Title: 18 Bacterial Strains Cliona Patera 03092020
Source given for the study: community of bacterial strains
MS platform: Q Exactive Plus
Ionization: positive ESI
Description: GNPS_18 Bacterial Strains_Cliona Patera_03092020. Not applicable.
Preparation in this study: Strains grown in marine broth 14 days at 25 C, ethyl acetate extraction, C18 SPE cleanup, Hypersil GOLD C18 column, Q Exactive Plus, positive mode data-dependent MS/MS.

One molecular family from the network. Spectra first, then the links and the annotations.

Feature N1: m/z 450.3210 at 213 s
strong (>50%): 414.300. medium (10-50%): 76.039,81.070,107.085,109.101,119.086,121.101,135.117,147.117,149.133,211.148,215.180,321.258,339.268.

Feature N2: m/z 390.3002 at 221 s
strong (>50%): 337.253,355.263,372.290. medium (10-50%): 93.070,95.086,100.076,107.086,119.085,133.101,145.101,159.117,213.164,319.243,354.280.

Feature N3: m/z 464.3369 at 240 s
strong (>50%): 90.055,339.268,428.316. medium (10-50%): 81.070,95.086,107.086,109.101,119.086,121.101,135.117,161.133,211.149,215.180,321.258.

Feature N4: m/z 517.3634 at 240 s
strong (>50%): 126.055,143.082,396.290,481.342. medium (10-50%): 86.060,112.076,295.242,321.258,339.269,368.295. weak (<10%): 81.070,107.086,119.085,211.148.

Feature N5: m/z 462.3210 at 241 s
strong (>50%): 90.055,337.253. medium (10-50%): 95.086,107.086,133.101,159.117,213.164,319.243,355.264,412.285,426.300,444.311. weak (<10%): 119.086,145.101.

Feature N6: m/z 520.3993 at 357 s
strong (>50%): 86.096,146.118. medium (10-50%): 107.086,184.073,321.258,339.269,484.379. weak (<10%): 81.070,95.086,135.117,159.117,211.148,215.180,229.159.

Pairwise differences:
N3 vs N1: delta m/z 14.016, +CH2
N6 vs N3: delta m/z 56.062, +C4H8
N3 vs N5: delta m/z 2.016, +H2
N4 vs N3: delta m/z 53.027, +C3H3N
N5 vs N2: delta m/z 72.021, +C3H4O2

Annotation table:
N3: Putatively Ala-DCA (C27H45NO5, [M+H]+): C1(O)CC2C(CCC3CC(O)CCC32C)C2CCC(C(C)CCC(=O)NC(C)C(=O)O)C12C The spectrum does not separate it from Alanine conjugated chenodeoxycholic acid (CC(NC(=O)CCC(C)C1CCC2C3C(O)CC4CC(O)CCC4(C)C3CCC12C)C(=O)O).
N1: Glycoursodeoxycholic acid, CC(CCC(=O)NCC(=O)O)C1CCC2C3C(O)CC4CC(O)CCC4(C)C3CCC12C or a close isomer (C26H43NO5, [M+H]+).
N6: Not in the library, but it fragments like Leucine conjugated chenodeoxycholic acid (CC(C)CC(NC(=O)CCC(C)C1CCC2C3C(O)CC4CC(O)CCC4(C)C3CCC12C)C(=O)O) offset by +14.0157 = +CH2. Formula C31H53NO5, [M+H]+. Probably one more CH2 (methylated form or homolog); the site is not known.
N5: Peaks explained: 337.253 C24H33O+, 90.055 C3H8NO2+. Likely formula C27H43NO5 ([M+H]+, ion C27H44NO5+).
N4: Tentative composition C30H49N2O5+.
N2: Composition C24H40NO3+; not identified further. Likely class: Steroids and steroid derivatives.
